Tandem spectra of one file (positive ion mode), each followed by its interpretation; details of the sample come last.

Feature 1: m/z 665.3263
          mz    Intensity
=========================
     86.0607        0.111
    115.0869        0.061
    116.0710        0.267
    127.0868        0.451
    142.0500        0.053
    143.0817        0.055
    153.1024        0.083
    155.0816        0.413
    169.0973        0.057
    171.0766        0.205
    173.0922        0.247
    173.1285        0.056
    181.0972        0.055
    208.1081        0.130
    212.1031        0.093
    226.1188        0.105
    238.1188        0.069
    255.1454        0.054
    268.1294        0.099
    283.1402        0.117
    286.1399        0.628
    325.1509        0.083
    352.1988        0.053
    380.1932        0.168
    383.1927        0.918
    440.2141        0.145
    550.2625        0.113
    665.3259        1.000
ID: C29H45N8O10+; most likely C29H44N8O10 as [M+H]+. No structure assigned. Eluted at 1.2 min.
Chance of each structure for C29H44N8O10 [M+H]+: CC(NC(=O)C1CCCN1C(=O)CN)C(=O)NCC(=O)N1CCCC1C(=O)N1CC(O)CC1C(=O)NCC(=O)N1CCCC1C(=O)O (in silico), p=0.15; none of these, p=0.85
Peak formulas, by exact mass: m/z 86.0607 C4H8NO+; m/z 115.0869 C5H11N2O+; m/z 116.0710 C5H10NO2+; m/z 127.0868 C6H11N2O+; m/z 142.0500 C6H8NO3+; m/z 143.0817 C6H11N2O2+; m/z 153.1024 C8H13N2O+; m/z 155.0816 C7H11N2O2+; m/z 169.0973 C8H13N2O2+; m/z 171.0766 C7H11N2O3+; m/z 173.0922 C7H13N2O3+; m/z 173.1285 C8H17N2O2+; m/z 181.0972 C9H13N2O2+; m/z 208.1081 C10H14N3O2+; m/z 212.1031 C9H14N3O3+; m/z 226.1188 C10H16N3O3+; m/z 238.1188 C11H16N3O3+; m/z 268.1294 C12H18N3O4+; m/z 286.1399 C12H20N3O5+; m/z 440.2141 C19H30N5O7+; m/z 550.2625 C24H36N7O8+ loss of C5H9NO2; m/z 665.3259 C29H45N8O10+ precursor

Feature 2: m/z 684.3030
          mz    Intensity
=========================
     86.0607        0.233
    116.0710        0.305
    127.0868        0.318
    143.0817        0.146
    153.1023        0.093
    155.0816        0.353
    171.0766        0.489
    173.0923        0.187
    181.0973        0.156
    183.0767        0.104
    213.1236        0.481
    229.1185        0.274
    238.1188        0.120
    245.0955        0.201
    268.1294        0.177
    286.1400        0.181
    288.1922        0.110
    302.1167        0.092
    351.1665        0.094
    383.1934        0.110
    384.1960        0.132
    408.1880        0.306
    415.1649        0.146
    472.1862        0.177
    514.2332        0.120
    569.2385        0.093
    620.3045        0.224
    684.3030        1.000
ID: C29H46N7O10S+; most likely C29H45N7O10S as [M+H]+. No structure assigned. Eluted at 1.2 min.
Peak formulas, by exact mass: m/z 86.0607 C4H8NO+; m/z 116.0710 C5H10NO2+; m/z 127.0868 C6H11N2O+; m/z 143.0817 C6H11N2O2+; m/z 153.1023 C8H13N2O+; m/z 155.0816 C7H11N2O2+; m/z 171.0766 C7H11N2O3+; m/z 173.0923 C7H13N2O3+; m/z 181.0973 C9H13N2O2+; m/z 183.0767 C8H11N2O3+; m/z 213.1236 C10H17N2O3+; m/z 229.1185 C10H17N2O4+; m/z 238.1188 C11H16N3O3+; m/z 268.1294 C12H18N3O4+; m/z 286.1400 C12H20N3O5+; m/z 288.1922 C13H26N3O4+; m/z 620.3045 C28H42N7O9+ loss of CH4OS; m/z 684.3030 C29H46N7O10S+ precursor

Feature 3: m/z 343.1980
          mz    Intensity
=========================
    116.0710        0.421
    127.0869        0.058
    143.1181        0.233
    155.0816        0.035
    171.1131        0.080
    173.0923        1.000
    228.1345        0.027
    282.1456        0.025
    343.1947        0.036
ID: C15H27N4O5+; most likely C15H26N4O5 as [M+H]+. No structure assigned. Likely class: Polypeptides. Eluted at 1.3 min.
Peak formulas, by exact mass: m/z 116.0710 C5H10NO2+; m/z 127.0869 C6H11N2O+; m/z 143.1181 C7H15N2O+; m/z 171.1131 C8H15N2O2+ loss of C7H12N2O3; m/z 173.0923 C7H13N2O3+ loss of C8H14N2O2; m/z 343.1947 C15H27N4O5+ precursor

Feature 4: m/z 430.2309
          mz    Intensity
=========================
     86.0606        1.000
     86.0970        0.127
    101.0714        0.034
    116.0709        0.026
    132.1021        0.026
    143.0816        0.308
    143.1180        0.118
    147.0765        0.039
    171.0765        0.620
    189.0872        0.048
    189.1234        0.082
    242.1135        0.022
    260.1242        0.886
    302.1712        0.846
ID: C18H32N5O7+; most likely C18H31N5O7 as [M+H]+. No structure assigned. Eluted at 1.3 min.
Chance of each structure for C18H31N5O7 [M+H]+: CC(C)CC(NC(=O)CN)C(=O)N1CC(O)CC1C(=O)NCC(=O)NC(C)C(=O)O (in silico), p=0.08; CCC(C)C(NC(=O)CN)C(=O)N1CC(O)CC1C(=O)NCC(=O)NC(C)C(=O)O (in silico), p=0.03; none of these, p=0.89
Peak formulas, by exact mass: m/z 86.0606 C4H8NO+; m/z 86.0970 C5H12N+; m/z 143.0816 C6H11N2O2+; m/z 143.1180 C7H15N2O+; m/z 171.0765 C7H11N2O3+; m/z 189.0872 C7H13N2O4+; m/z 189.1234 C8H17N2O3+; m/z 260.1242 C10H18N3O5+ loss of C8H14N2O2; m/z 302.1712 C13H24N3O5+ loss of C5H8N2O2

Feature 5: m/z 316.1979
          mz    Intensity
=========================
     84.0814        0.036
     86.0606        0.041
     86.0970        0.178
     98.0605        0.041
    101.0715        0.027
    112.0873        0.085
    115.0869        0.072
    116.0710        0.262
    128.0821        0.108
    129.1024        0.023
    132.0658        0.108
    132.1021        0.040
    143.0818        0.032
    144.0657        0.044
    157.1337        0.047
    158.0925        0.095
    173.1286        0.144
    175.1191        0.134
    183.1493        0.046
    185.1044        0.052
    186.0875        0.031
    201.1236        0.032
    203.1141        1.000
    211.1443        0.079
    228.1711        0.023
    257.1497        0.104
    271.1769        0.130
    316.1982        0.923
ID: C13H26N5O4+; most likely C13H25N5O4 as [M+H]+. No structure assigned. Eluted at 1.3 min.
Peak formulas, by exact mass: m/z 86.0606 C4H8NO+; m/z 86.0970 C5H12N+; m/z 98.0605 C5H8NO+; m/z 112.0873 C5H10N3+; m/z 115.0869 C5H11N2O+; m/z 116.0710 C5H10NO2+; m/z 128.0821 C5H10N3O+ loss of C8H16N2O3; m/z 132.0658 C5H10NO3+ loss of C8H16N4O; m/z 144.0657 C6H10NO3+ loss of C7H16N4O; m/z 157.1337 C8H17N2O+ loss of C5H9N3O3; m/z 158.0925 C6H12N3O2+ loss of C7H14N2O2; m/z 173.1286 C8H17N2O2+ loss of C5H9N3O2; m/z 175.1191 C6H15N4O2+ loss of C7H11NO2; m/z 183.1493 C10H19N2O+ loss of C3H7N3O3; m/z 185.1044 C7H13N4O2+ loss of C6H13NO2; m/z 203.1141 C7H15N4O3+ loss of C6H11NO; m/z 211.1443 C11H19N2O2+ loss of C2H7N3O2; m/z 257.1497 C12H21N2O4+ loss of CH5N3; m/z 271.1769 C12H23N4O3+ loss of CH3NO; m/z 316.1982 C13H26N5O4+ precursor

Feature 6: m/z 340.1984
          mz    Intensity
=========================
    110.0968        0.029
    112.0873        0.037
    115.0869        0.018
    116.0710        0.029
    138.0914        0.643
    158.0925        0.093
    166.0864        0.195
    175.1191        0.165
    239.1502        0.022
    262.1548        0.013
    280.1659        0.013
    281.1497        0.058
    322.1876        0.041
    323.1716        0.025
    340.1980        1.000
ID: The ion is C15H26N5O4+. Eluted at 1.3 min.
Peak formulas, by exact mass: m/z 110.0968 C7H12N+; m/z 112.0873 C5H10N3+; m/z 116.0710 C5H10NO2+; m/z 138.0914 C8H12NO+; m/z 158.0925 C6H12N3O2+ loss of C9H14N2O2; m/z 166.0864 C9H12NO2+ loss of C6H14N4O2; m/z 175.1191 C6H15N4O2+ loss of C9H11NO2; m/z 281.1497 C14H21N2O4+ loss of CH5N3; m/z 322.1876 C15H24N5O3+ loss of H2O; m/z 340.1980 C15H26N5O4+ precursor

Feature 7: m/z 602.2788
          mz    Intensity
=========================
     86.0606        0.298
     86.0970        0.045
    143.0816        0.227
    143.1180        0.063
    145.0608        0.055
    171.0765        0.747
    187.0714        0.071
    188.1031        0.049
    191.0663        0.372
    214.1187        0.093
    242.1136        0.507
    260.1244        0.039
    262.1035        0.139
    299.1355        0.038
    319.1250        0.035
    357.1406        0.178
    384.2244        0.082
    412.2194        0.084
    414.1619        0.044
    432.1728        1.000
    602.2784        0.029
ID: C24H40N7O11+; most likely C24H39N7O11 as [M+H]+. No structure assigned. Eluted at 1.3 min.
Peak formulas, by exact mass: m/z 86.0606 C4H8NO+; m/z 86.0970 C5H12N+; m/z 143.0816 C6H11N2O2+; m/z 143.1180 C7H15N2O+; m/z 145.0608 C5H9N2O3+; m/z 171.0765 C7H11N2O3+; m/z 187.0714 C7H11N2O4+; m/z 188.1031 C7H14N3O3+; m/z 191.0663 C6H11N2O5+; m/z 214.1187 C9H16N3O3+; m/z 242.1136 C10H16N3O4+; m/z 262.1035 C9H16N3O6+; m/z 414.1619 C16H24N5O8+ loss of C8H16N2O3; m/z 432.1728 C16H26N5O9+ loss of C8H14N2O2; m/z 602.2784 C24H40N7O11+ precursor

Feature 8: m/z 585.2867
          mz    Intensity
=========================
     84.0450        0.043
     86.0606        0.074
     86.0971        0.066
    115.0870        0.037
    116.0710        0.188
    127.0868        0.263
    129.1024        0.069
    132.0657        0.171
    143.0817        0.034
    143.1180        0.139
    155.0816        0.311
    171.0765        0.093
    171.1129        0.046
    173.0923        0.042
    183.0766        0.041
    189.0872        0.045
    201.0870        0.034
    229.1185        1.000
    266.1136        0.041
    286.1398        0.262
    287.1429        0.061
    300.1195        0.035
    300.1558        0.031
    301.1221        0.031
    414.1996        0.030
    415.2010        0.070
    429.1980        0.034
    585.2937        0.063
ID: C25H41N6O10+; most likely C25H40N6O10 as [M+H]+. No structure assigned. Eluted at 1.4 min.
Peak formulas, by exact mass: m/z 84.0450 C4H6NO+; m/z 86.0606 C4H8NO+; m/z 86.0971 C5H12N+; m/z 116.0710 C5H10NO2+; m/z 127.0868 C6H11N2O+; m/z 129.1024 C6H13N2O+; m/z 132.0657 C5H10NO3+; m/z 143.1180 C7H15N2O+; m/z 155.0816 C7H11N2O2+; m/z 171.0765 C7H11N2O3+; m/z 171.1129 C8H15N2O2+; m/z 173.0923 C7H13N2O3+; m/z 183.0766 C8H11N2O3+; m/z 189.0872 C7H13N2O4+; m/z 229.1185 C10H17N2O4+; m/z 266.1136 C12H16N3O4+; m/z 286.1398 C12H20N3O5+; m/z 585.2937 C25H41N6O10+ precursor

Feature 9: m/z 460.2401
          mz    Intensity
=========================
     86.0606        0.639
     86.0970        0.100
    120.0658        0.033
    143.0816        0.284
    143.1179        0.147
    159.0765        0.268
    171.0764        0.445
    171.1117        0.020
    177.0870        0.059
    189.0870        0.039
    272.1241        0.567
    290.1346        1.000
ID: C19H34N5O8+; most likely C19H33N5O8 as [M+H]+. No structure assigned. Eluted at 1.4 min.
Peak formulas, by exact mass: m/z 86.0606 C4H8NO+; m/z 86.0970 C5H12N+; m/z 143.0816 C6H11N2O2+; m/z 143.1179 C7H15N2O+; m/z 159.0765 C6H11N2O3+; m/z 171.0764 C7H11N2O3+; m/z 177.0870 C6H13N2O4+; m/z 272.1241 C11H18N3O5+ loss of C8H16N2O3; m/z 290.1346 C11H20N3O6+ loss of C8H14N2O2

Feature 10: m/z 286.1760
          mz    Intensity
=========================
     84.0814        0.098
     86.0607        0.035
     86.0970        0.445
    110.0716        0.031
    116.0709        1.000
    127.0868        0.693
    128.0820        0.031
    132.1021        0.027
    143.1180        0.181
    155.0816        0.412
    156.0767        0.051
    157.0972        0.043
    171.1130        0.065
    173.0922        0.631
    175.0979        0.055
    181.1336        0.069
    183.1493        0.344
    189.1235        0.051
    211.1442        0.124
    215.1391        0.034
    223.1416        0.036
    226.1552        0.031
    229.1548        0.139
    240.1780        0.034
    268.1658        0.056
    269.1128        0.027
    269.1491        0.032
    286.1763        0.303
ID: C13H24N3O4+; most likely C13H23N3O4 as [M+H]+. No structure assigned. Eluted at 1.4 min.
Chance of each structure for C13H23N3O4 [M+H]+: CC(C)CC(N)C(=O)NCC(=O)N1CCCC1C(=O)O, p=0.21; Gly-Leu-Pro, CC(C)CC(NC(=O)CN)C(=O)N1CCCC1C(=O)O, p=0.12; Ile-Gly-Pro, CCC(C)C(N)C(=O)NCC(=O)N1CCCC1C(=O)O, p=0.05; none of these, p=0.62
Peak formulas, by exact mass: m/z 84.0814 C5H10N+; m/z 86.0970 C5H12N+; m/z 116.0709 C5H10NO2+ loss of C8H14N2O2; m/z 127.0868 C6H11N2O+ loss of C7H13NO3; m/z 143.1180 C7H15N2O+ loss of C6H9NO3; m/z 155.0816 C7H11N2O2+ loss of C6H13NO2; m/z 156.0767 C6H10N3O2+ loss of C7H14O2; m/z 157.0972 C7H13N2O2+ loss of C6H11NO2; m/z 171.1130 C8H15N2O2+ loss of C5H9NO2; m/z 173.0922 C7H13N2O3+ loss of C6H11NO; m/z 181.1336 C10H17N2O+ loss of C3H7NO3; m/z 183.1493 C10H19N2O+ loss of C3H5NO3; m/z 189.1235 C8H17N2O3+ loss of C5H7NO; m/z 211.1442 C11H19N2O2+ loss of C2H5NO2; m/z 229.1548 C11H21N2O3+ loss of C2H3NO; m/z 268.1658 C13H22N3O3+ loss of H2O; m/z 286.1763 C13H24N3O4+ precursor

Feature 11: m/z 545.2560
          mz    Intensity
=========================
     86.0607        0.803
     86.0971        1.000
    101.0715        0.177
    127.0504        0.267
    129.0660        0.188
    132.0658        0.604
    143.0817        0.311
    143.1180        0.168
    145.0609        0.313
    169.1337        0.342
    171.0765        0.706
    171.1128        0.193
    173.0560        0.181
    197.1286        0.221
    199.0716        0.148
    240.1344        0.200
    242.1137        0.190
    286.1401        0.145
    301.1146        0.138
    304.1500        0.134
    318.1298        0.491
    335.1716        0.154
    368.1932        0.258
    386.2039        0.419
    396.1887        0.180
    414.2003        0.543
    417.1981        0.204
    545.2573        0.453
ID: C22H37N6O10+; most likely C22H36N6O10 as [M+H]+. No structure assigned. Eluted at 1.4 min.
Peak formulas, by exact mass: m/z 86.0607 C4H8NO+; m/z 86.0971 C5H12N+; m/z 101.0715 C4H9N2O+; m/z 127.0504 C5H7N2O2+; m/z 129.0660 C5H9N2O2+; m/z 132.0658 C5H10NO3+; m/z 143.0817 C6H11N2O2+; m/z 143.1180 C7H15N2O+; m/z 145.0609 C5H9N2O3+; m/z 169.1337 C9H17N2O+; m/z 171.0765 C7H11N2O3+; m/z 171.1128 C8H15N2O2+; m/z 173.0560 C6H9N2O4+; m/z 197.1286 C10H17N2O2+; m/z 199.0716 C8H11N2O4+; m/z 240.1344 C11H18N3O3+; m/z 242.1137 C10H16N3O4+; m/z 286.1401 C12H20N3O5+; m/z 304.1500 C12H22N3O6+; m/z 318.1298 C12H20N3O7+; m/z 414.2003 C17H28N5O7+ loss of C5H9NO3; m/z 417.1981 C17H29N4O8+ loss of C5H8N2O2; m/z 545.2573 C22H37N6O10+ precursor

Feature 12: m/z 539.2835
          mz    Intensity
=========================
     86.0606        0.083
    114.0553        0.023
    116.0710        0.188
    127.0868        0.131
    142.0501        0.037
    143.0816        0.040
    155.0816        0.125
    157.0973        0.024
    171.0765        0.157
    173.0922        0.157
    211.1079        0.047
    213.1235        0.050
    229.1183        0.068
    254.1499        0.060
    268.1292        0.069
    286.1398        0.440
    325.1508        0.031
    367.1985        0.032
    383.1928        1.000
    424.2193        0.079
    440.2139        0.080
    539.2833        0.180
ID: C24H39N6O8+; most likely C24H38N6O8 as [M+H]+. No structure assigned. Eluted at 1.4 min.
Chance of each structure for C24H38N6O8 [M+H]+: CC(C)C(N)C(=O)NCC(=O)N1CCCC1C(=O)N1CC(O)CC1C(=O)NCC(=O)N1CCCC1C(=O)O (in silico), p=0.19; none of these, p=0.81
Peak formulas, by exact mass: m/z 86.0606 C4H8NO+; m/z 116.0710 C5H10NO2+; m/z 127.0868 C6H11N2O+; m/z 155.0816 C7H11N2O2+; m/z 171.0765 C7H11N2O3+; m/z 173.0922 C7H13N2O3+; m/z 211.1079 C10H15N2O3+; m/z 213.1235 C10H17N2O3+; m/z 229.1183 C10H17N2O4+; m/z 254.1499 C12H20N3O3+; m/z 268.1292 C12H18N3O4+; m/z 286.1398 C12H20N3O5+; m/z 383.1928 C17H27N4O6+ loss of C7H12N2O2; m/z 424.2193 C19H30N5O6+ loss of C5H9NO2; m/z 440.2139 C19H30N5O7+ loss of C5H9NO; m/z 539.2833 C24H39N6O8+ precursor

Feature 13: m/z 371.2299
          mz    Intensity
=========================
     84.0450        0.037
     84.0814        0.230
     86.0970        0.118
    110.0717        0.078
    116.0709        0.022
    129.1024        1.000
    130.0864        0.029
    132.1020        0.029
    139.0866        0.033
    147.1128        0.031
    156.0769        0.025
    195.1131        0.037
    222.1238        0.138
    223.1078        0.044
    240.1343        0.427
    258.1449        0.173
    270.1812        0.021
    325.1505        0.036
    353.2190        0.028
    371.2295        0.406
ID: The ion is C17H31N4O5+. Eluted at 1.4 min.
Chance of each structure: Glu-Lys-Leu, CC(C)CC(NC(=O)C(CCCCN)NC(=O)C(N)CCC(=O)O)C(=O)O as [M+H-H2O]+, p=0.06; CC(C)CC(NC(=O)C(CCCCN)NC(=O)C1CCC(=O)N1)C(=O)O as [M+H]+ (in silico), p=0.04; Glu-Lys-Ile, CCC(C)C(NC(=O)C(CCCCN)NC(=O)C(N)CCC(=O)O)C(=O)O as [M+H-H2O]+, p=0.04; none of these, p=0.86
Peak formulas, by exact mass: m/z 84.0814 C5H10N+; m/z 86.0970 C5H12N+; m/z 110.0717 C5H8N3+; m/z 129.1024 C6H13N2O+; m/z 222.1238 C11H16N3O2+ loss of C6H15NO3; m/z 223.1078 C11H15N2O3+ loss of C6H16N2O2; m/z 240.1343 C11H18N3O3+ loss of C6H13NO2; m/z 258.1449 C11H20N3O4+ loss of C6H11NO; m/z 371.2295 C17H31N4O5+ precursor

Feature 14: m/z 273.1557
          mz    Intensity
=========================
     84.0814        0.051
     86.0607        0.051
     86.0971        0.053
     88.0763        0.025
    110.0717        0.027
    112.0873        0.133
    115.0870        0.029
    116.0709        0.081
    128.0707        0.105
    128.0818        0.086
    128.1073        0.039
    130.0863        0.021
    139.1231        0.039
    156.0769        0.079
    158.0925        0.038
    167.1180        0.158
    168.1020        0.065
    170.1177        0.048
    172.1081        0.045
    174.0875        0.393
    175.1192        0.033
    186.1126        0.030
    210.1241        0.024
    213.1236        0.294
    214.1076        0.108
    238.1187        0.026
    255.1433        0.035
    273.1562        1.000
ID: C11H21N4O4+; most likely C11H20N4O4 as [M+H]+. No structure assigned. Likely class: Carboxylic acids and derivatives. Eluted at 1.4 min.
Peak formulas, by exact mass: m/z 84.0814 C5H10N+ loss of C6H11N3O4; m/z 86.0607 C4H8NO+ loss of C7H13N3O3; m/z 86.0971 C5H12N+ loss of C6H9N3O4; m/z 88.0763 C4H10NO+ loss of C7H11N3O3; m/z 110.0717 C5H8N3+ loss of C6H13NO4; m/z 112.0873 C5H10N3+ loss of C6H11NO4; m/z 115.0870 C5H11N2O+ loss of C6H10N2O3; m/z 116.0709 C5H10NO2+ loss of C6H11N3O2; m/z 128.0707 C6H10NO2+ loss of C5H11N3O2; m/z 128.0818 C5H10N3O+ loss of C6H11NO3; m/z 128.1073 C7H14NO+ loss of C4H7N3O3; m/z 139.1231 C8H15N2+ loss of C3H6N2O4; m/z 156.0769 C6H10N3O2+ loss of C5H11NO2; m/z 158.0925 C6H12N3O2+ loss of C5H9NO2; m/z 167.1180 C9H15N2O+ loss of C2H6N2O3; m/z 168.1020 C9H14NO2+ loss of C2H7N3O2; m/z 170.1177 C9H16NO2+ loss of C2H5N3O2; m/z 172.1081 C7H14N3O2+ loss of C4H7NO2; m/z 174.0875 C6H12N3O3+ loss of C5H9NO; m/z 175.1192 C6H15N4O2+ loss of C5H6O2; m/z 186.1126 C9H16NO3+ loss of C2H5N3O; m/z 210.1241 C10H16N3O2+ loss of CH5NO2; m/z 213.1236 C10H17N2O3+ loss of CH4N2O; m/z 214.1076 C10H16NO4+ loss of CH5N3; m/z 238.1187 C11H16N3O3+ loss of H2O + NH3; m/z 273.1562 C11H21N4O4+ precursor

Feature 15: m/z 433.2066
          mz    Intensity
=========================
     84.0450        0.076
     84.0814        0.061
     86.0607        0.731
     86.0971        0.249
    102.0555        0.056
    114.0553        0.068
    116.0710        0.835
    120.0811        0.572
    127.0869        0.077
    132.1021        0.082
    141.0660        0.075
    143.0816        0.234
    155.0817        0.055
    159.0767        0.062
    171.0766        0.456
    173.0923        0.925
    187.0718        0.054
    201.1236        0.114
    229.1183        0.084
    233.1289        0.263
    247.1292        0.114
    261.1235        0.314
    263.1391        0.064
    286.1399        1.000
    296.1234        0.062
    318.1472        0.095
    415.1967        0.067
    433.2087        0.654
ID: C21H29N4O6+; most likely C21H28N4O6 as [M+H]+. No structure assigned. Eluted at 1.4 min.
Chance of each structure for C21H28N4O6 [M+H]+: NC(Cc1ccccc1)C(=O)N1CC(O)CC1C(=O)NCC(=O)N1CCCC1C(=O)O (in silico), p=0.22; none of these, p=0.78
Peak formulas, by exact mass: m/z 84.0450 C4H6NO+; m/z 84.0814 C5H10N+; m/z 86.0607 C4H8NO+; m/z 86.0971 C5H12N+; m/z 102.0555 C4H8NO2+; m/z 114.0553 C5H8NO2+; m/z 116.0710 C5H10NO2+; m/z 120.0811 C8H10N+; m/z 127.0869 C6H11N2O+; m/z 132.1021 C6H14NO2+; m/z 141.0660 C6H9N2O2+; m/z 143.0816 C6H11N2O2+; m/z 155.0817 C7H11N2O2+; m/z 159.0767 C6H11N2O3+; m/z 171.0766 C7H11N2O3+; m/z 173.0923 C7H13N2O3+; m/z 187.0718 C7H11N2O4+; m/z 201.1236 C9H17N2O3+; m/z 229.1183 C10H17N2O4+; m/z 233.1289 C13H17N2O2+; m/z 247.1292 C10H19N2O5+ loss of C11H10N2O; m/z 261.1235 C14H17N2O3+ loss of C7H12N2O3; m/z 263.1391 C14H19N2O3+ loss of C7H10N2O3; m/z 286.1399 C12H20N3O5+ loss of C9H9NO; m/z 296.1234 C13H18N3O5+ loss of C8H11NO; m/z 415.1967 C21H27N4O5+ loss of H2O; m/z 433.2087 C21H29N4O6+ precursor

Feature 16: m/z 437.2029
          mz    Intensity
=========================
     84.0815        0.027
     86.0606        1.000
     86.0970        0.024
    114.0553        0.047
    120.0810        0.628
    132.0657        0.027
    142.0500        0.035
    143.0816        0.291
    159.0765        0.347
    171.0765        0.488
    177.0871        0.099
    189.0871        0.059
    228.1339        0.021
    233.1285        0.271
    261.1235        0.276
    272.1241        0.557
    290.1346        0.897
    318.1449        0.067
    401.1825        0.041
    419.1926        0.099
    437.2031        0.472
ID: C20H29N4O7+; most likely C20H28N4O7 as [M+H]+. No structure assigned. Eluted at 1.4 min.
Peak formulas, by exact mass: m/z 86.0606 C4H8NO+; m/z 114.0553 C5H8NO2+; m/z 120.0810 C8H10N+; m/z 143.0816 C6H11N2O2+; m/z 159.0765 C6H11N2O3+; m/z 171.0765 C7H11N2O3+; m/z 177.0871 C6H13N2O4+; m/z 189.0871 C7H13N2O4+; m/z 233.1285 C13H17N2O2+; m/z 261.1235 C14H17N2O3+ loss of C6H12N2O4; m/z 272.1241 C11H18N3O5+ loss of C9H11NO2; m/z 290.1346 C11H20N3O6+ loss of C9H9NO; m/z 318.1449 C16H20N3O4+ loss of C4H9NO3; m/z 401.1825 C20H25N4O5+ loss of 2 H2O; m/z 419.1926 C20H27N4O6+ loss of H2O; m/z 437.2031 C20H29N4O7+ precursor

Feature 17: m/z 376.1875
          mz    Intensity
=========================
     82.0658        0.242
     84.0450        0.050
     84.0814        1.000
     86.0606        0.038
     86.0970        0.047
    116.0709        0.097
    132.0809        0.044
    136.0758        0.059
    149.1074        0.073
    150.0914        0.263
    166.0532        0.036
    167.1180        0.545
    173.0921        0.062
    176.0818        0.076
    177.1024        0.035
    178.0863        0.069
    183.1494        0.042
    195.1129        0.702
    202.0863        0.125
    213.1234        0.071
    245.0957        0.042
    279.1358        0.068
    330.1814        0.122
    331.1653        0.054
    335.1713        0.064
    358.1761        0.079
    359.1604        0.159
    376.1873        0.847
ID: C19H26N3O5+; most likely C19H25N3O5 as [M+H]+. No structure assigned. Eluted at 1.5 min.
Peak formulas, by exact mass: m/z 82.0658 C5H8N+; m/z 84.0450 C4H6NO+; m/z 84.0814 C5H10N+; m/z 86.0970 C5H12N+; m/z 116.0709 C5H10NO2+; m/z 132.0809 C9H10N+; m/z 136.0758 C8H10NO+; m/z 149.1074 C9H13N2+; m/z 150.0914 C9H12NO+; m/z 167.1180 C9H15N2O+; m/z 173.0921 C7H13N2O3+; m/z 176.0818 C9H10N3O+; m/z 178.0863 C10H12NO2+ loss of C9H14N2O3; m/z 183.1494 C10H19N2O+ loss of C9H7NO4; m/z 195.1129 C10H15N2O2+ loss of C9H11NO3; m/z 202.0863 C12H12NO2+ loss of C7H14N2O3; m/z 213.1234 C10H17N2O3+ loss of C9H9NO2; m/z 245.0957 C18H13O+ loss of CH13N3O4; m/z 279.1358 C14H19N2O4+ loss of C5H7NO; m/z 330.1814 C18H24N3O3+ loss of CH2O2; m/z 331.1653 C18H23N2O4+ loss of CH3NO; m/z 358.1761 C19H24N3O4+ loss of H2O; m/z 359.1604 C19H23N2O5+ loss of NH3; m/z 376.1873 C19H26N3O5+ precursor

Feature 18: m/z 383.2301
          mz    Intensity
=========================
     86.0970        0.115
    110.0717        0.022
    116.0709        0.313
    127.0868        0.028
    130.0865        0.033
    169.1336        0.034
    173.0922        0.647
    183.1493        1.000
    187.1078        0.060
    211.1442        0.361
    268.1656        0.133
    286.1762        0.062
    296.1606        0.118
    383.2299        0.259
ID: The ion is C18H31N4O5+. Possibly formed in the source. Eluted at 1.5 min.
Peak formulas, by exact mass: m/z 86.0970 C5H12N+; m/z 116.0709 C5H10NO2+; m/z 173.0922 C7H13N2O3+; m/z 183.1493 C10H19N2O+; m/z 187.1078 C8H15N2O3+ loss of C10H16N2O2; m/z 211.1442 C11H19N2O2+ loss of C7H12N2O3; m/z 268.1656 C13H22N3O3+ loss of C5H9NO2; m/z 286.1762 C13H24N3O4+ loss of C5H7NO; m/z 296.1606 C14H22N3O4+ loss of C4H9NO; m/z 383.2299 C18H31N4O5+ precursor

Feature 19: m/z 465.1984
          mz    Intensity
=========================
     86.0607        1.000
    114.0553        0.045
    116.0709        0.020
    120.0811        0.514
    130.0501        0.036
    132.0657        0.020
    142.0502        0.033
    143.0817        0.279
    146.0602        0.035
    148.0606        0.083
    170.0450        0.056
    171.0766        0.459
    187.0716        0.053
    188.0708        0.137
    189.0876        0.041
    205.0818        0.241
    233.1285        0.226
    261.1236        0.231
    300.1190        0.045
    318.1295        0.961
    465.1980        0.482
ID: C21H29N4O8+; most likely C21H28N4O8 as [M+H]+. No structure assigned. Likely class: Carboxylic acids and derivatives. Eluted at 1.5 min.
Chance of each structure for C21H28N4O8 [M+H]+: NC(Cc1ccccc1)C(=O)N1CC(O)CC1C(=O)NCC(=O)NC(CCC(=O)O)C(=O)O (in silico), p=0.21; none of these, p=0.79
Peak formulas, by exact mass: m/z 86.0607 C4H8NO+; m/z 114.0553 C5H8NO2+; m/z 120.0811 C8H10N+; m/z 143.0817 C6H11N2O2+; m/z 148.0606 C5H10NO4+; m/z 170.0450 C7H8NO4+; m/z 171.0766 C7H11N2O3+; m/z 187.0716 C7H11N2O4+; m/z 188.0708 C11H10NO2+; m/z 189.0876 C7H13N2O4+; m/z 205.0818 C7H13N2O5+; m/z 233.1285 C13H17N2O2+; m/z 261.1236 C14H17N2O3+; m/z 300.1190 C12H18N3O6+ loss of C9H11NO2; m/z 318.1295 C12H20N3O7+ loss of C9H9NO; m/z 465.1980 C21H29N4O8+ precursor

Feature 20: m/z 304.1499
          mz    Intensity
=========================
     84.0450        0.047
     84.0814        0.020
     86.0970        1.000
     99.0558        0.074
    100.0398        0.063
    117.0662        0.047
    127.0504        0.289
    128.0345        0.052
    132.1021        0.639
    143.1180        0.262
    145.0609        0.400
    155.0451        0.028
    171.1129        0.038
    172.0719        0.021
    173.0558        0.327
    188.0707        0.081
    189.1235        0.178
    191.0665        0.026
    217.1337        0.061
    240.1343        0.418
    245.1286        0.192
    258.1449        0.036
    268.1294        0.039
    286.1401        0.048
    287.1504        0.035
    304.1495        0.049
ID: C12H22N3O6+; most likely C12H21N3O6 as [M+H]+. No structure assigned. Eluted at 1.5 min.
Chance of each structure for C12H21N3O6 [M+H]+: Asp-Gly-Leu, CC(C)CC(NC(=O)CNC(=O)C(N)CC(=O)O)C(=O)O, p=0.17; Asp-Gly-Ile, CCC(C)C(NC(=O)CNC(=O)C(N)CC(=O)O)C(=O)O, p=0.09; none of these, p=0.74
Peak formulas, by exact mass: m/z 84.0450 C4H6NO+; m/z 86.0970 C5H12N+; m/z 99.0558 C4H7N2O+; m/z 100.0398 C4H6NO2+; m/z 117.0662 C4H9N2O2+ loss of C8H13NO4; m/z 127.0504 C5H7N2O2+ loss of C7H15NO4; m/z 128.0345 C5H6NO3+ loss of C7H16N2O3; m/z 132.1021 C6H14NO2+ loss of C6H8N2O4; m/z 143.1180 C7H15N2O+ loss of C5H7NO5; m/z 145.0609 C5H9N2O3+ loss of C7H13NO3; m/z 173.0558 C6H9N2O4+ loss of C6H13NO2; m/z 188.0707 C11H10NO2+ loss of CH12N2O4; m/z 189.1235 C8H17N2O3+ loss of C4H5NO3; m/z 240.1343 C11H18N3O3+ loss of CH2O2 + H2O; m/z 286.1401 C12H20N3O5+ loss of H2O; m/z 304.1495 C12H22N3O6+ precursor

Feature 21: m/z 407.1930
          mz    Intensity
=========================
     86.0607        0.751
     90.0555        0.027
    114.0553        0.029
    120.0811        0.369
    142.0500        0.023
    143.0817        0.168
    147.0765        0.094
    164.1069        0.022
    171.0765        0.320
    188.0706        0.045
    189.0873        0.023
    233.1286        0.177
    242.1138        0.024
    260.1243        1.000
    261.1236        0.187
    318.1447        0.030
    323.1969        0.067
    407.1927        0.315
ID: C19H27N4O6+; most likely C19H26N4O6 as [M+H]+. No structure assigned. Likely class: Carboxylic acids and derivatives. Eluted at 1.5 min.
Chance of each structure for C19H26N4O6 [M+H]+: CC(NC(=O)CNC(=O)C1CC(O)CN1C(=O)C(N)Cc1ccccc1)C(=O)O (in silico), p=0.20; none of these, p=0.80
Peak formulas, by exact mass: m/z 86.0607 C4H8NO+; m/z 120.0811 C8H10N+; m/z 143.0817 C6H11N2O2+; m/z 147.0765 C5H11N2O3+; m/z 171.0765 C7H11N2O3+; m/z 188.0706 C11H10NO2+; m/z 233.1286 C13H17N2O2+ loss of C6H10N2O4; m/z 260.1243 C10H18N3O5+ loss of C9H9NO; m/z 261.1236 C14H17N2O3+ loss of C5H10N2O3; m/z 323.1969 C17H27N2O4+ loss of C2N2O2; m/z 407.1927 C19H27N4O6+ precursor

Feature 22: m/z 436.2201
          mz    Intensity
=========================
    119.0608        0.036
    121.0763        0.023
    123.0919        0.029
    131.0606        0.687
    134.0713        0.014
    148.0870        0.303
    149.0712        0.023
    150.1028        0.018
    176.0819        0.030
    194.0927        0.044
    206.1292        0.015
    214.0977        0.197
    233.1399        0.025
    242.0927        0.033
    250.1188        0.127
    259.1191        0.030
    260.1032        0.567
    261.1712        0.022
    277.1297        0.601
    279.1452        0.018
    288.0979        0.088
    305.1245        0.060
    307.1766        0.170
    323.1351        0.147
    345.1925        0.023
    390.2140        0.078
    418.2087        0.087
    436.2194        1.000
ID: C20H30N5O6+; most likely C20H29N5O6 as [M+H]+. No structure assigned. Eluted at 1.5 min.
Peak formulas, by exact mass: m/z 119.0608 C7H7N2+; m/z 123.0919 C7H11N2+; m/z 131.0606 C8H7N2+; m/z 148.0870 C8H10N3+; m/z 176.0819 C9H10N3O+; m/z 194.0927 C9H12N3O2+; m/z 214.0977 C12H12N3O+; m/z 242.0927 C13H12N3O2+ loss of C7H18N2O4; m/z 250.1188 C12H16N3O3+ loss of C8H14N2O3; m/z 260.1032 C13H14N3O3+ loss of C7H16N2O3; m/z 277.1297 C13H17N4O3+ loss of C7H13NO3; m/z 288.0979 C14H14N3O4+ loss of C6H16N2O2; m/z 305.1245 C14H17N4O4+ loss of C6H13NO2; m/z 307.1766 C15H23N4O3+ loss of C5H7NO3; m/z 323.1351 C14H19N4O5+ loss of C6H11NO; m/z 390.2140 C19H28N5O4+ loss of CH2O2; m/z 418.2087 C20H28N5O5+ loss of H2O; m/z 436.2194 C20H30N5O6+ precursor

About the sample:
Sample origin: Alteromonas
MS platform: Q Exactive
Medium: iron-supplemented medium
Extract: PPL SPE, acidified to pH 2
Genotype: wild type
Title: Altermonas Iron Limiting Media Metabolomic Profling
